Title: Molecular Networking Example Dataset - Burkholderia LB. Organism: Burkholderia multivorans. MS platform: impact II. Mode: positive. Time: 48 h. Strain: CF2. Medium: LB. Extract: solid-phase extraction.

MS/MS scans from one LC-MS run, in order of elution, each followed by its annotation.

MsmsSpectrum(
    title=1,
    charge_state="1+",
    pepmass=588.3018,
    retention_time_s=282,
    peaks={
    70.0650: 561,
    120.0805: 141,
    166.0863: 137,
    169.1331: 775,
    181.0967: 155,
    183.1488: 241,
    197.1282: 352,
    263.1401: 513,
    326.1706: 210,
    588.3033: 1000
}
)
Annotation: Ion C29H42N5O8+, likely [M+H]+ of C29H41N5O8; structure open. Confidence 0.97.
Assigned peaks: m/z 70.0650 C4H8N+; m/z 120.0805 C8H10N+; m/z 166.0863 C9H12NO2+; m/z 169.1331 C9H17N2O+; m/z 181.0967 C9H13N2O2+; m/z 197.1282 C10H17N2O2+; m/z 326.1706 C15H24N3O5+; m/z 588.3033 C29H42N5O8+ (precursor)
Chance of each structure for C29H41N5O8 [M+H]+: CC(C)C(NC(=O)C1CCCN1)C(=O)NC(CCC(=O)O)C(=O)N1CCCC1C(=O)NC(Cc1ccccc1)C(=O)O (0.50); something else (0.50)

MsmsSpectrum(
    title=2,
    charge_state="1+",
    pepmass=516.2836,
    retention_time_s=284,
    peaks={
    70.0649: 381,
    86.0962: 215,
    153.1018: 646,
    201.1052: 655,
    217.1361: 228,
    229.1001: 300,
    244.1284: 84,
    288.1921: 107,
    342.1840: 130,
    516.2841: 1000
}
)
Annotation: Ion C23H42N5O6S+, likely [M+H]+ of C23H41N5O6S; structure open. Likely class: Polypeptides. Confidence 0.99.
Assigned peaks: m/z 70.0649 C4H8N+; m/z 86.0962 C5H12N+; m/z 153.1018 C8H13N2O+; m/z 201.1052 C9H17N2OS+; m/z 217.1361 C10H21N2OS+; m/z 244.1284 C10H18N3O4+; m/z 516.2841 C23H42N5O6S+ (precursor)
Chance of each structure for C23H41N5O6S [M+H]+: CSCCC(NC(=O)C1CCCN1)C(=O)NC(CC(C)C)C(=O)NCC(=O)NC(C(=O)O)C(C)C (in silico) (0.13); CCC(C)C(NC(=O)C(CCSC)NC(=O)C1CCCN1)C(=O)NCC(=O)NC(C(=O)O)C(C)C (in silico) (0.03); something else (0.84)

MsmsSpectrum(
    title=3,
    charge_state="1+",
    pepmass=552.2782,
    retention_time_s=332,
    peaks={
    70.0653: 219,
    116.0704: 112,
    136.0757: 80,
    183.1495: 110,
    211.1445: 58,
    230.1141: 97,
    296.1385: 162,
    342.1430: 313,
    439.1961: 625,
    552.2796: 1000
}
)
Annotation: Ion C27H39N5NaO6+, likely [M+Na]+ of C27H39N5O6; structure open. Confidence 0.90.
Assigned peaks: m/z 70.0653 C4H8N+; m/z 116.0704 C5H10NO2+; m/z 136.0757 C8H10NO+; m/z 552.2796 C27H39N5NaO6+ (precursor)
Chance of each structure for C27H39N5O6 [M+Na]+: CC(C)CC(NC(=O)C1CCCN1C(=O)C(Cc1ccccc1)NC(=O)C1CCCN1C(=O)CN)C(=O)O (0.06); CCC(C)C(NC(=O)C1CCCN1C(=O)C(Cc1ccccc1)NC(=O)C1CCCN1C(=O)CN)C(=O)O (0.06); CCC(C)C(NC(=O)C1CCCN1C(=O)C(Cc1ccccc1)NC(=O)CNC(=O)C1CCCN1)C(=O)O (in silico) (0.05); something else (0.83)

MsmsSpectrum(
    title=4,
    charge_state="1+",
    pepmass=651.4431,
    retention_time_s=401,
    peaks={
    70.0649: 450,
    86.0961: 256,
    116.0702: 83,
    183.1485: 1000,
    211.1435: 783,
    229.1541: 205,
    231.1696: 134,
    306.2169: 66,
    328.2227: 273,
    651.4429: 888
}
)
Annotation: Ion formula C33H59N6O7+; adduct and structure open. Confidence 0.99.
Assigned peaks: m/z 70.0649 C4H8N+; m/z 86.0961 C5H12N+; m/z 116.0702 C5H10NO2+; m/z 211.1435 C11H19N2O2+; m/z 229.1541 C11H21N2O3+; m/z 231.1696 C11H23N2O3+; m/z 306.2169 C17H28N3O2+; m/z 651.4429 C33H59N6O7+ (precursor)

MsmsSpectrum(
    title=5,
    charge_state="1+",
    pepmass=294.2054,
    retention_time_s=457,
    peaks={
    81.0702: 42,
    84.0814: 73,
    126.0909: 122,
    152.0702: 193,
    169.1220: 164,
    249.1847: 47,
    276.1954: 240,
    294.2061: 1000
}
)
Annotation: Ion C17H28NO3+, likely [M+H]+ of C17H27NO3; structure open. Confidence 0.88.
Assigned peaks: m/z 81.0702 C6H9+; m/z 84.0814 C5H10N+; m/z 126.0909 C7H12NO+; m/z 152.0702 C8H10NO2+; m/z 169.1220 C10H17O2+; m/z 249.1847 C16H25O2+; m/z 276.1954 C17H26NO2+; m/z 294.2061 C17H28NO3+ (precursor)

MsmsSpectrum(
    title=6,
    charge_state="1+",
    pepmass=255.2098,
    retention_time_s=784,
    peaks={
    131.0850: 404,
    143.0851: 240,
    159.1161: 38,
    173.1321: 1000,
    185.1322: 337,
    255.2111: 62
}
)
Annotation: Ion formula C19H27+; adduct and structure open. May be an in-source fragment. Confidence 0.99.
Assigned peaks: m/z 131.0850 C10H11+; m/z 143.0851 C11H11+; m/z 173.1321 C13H17+; m/z 185.1322 C14H17+; m/z 255.2111 C19H27+ (precursor)

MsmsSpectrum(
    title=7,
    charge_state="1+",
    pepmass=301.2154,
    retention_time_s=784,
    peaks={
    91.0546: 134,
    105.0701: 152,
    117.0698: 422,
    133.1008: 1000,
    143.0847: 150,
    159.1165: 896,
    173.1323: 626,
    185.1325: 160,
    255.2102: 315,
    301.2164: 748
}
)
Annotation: Ion formula C20H29O2+; adduct and structure open. Likely class: Prenol lipids. Confidence 1.00.
Assigned peaks: m/z 91.0546 C7H7+; m/z 105.0701 C8H9+; m/z 117.0698 C9H9+; m/z 133.1008 C10H13+; m/z 143.0847 C11H11+; m/z 159.1165 C12H15+; m/z 173.1323 C13H17+; m/z 185.1325 C14H17+; m/z 255.2102 C19H27+; m/z 301.2164 C20H29O2+ (precursor)
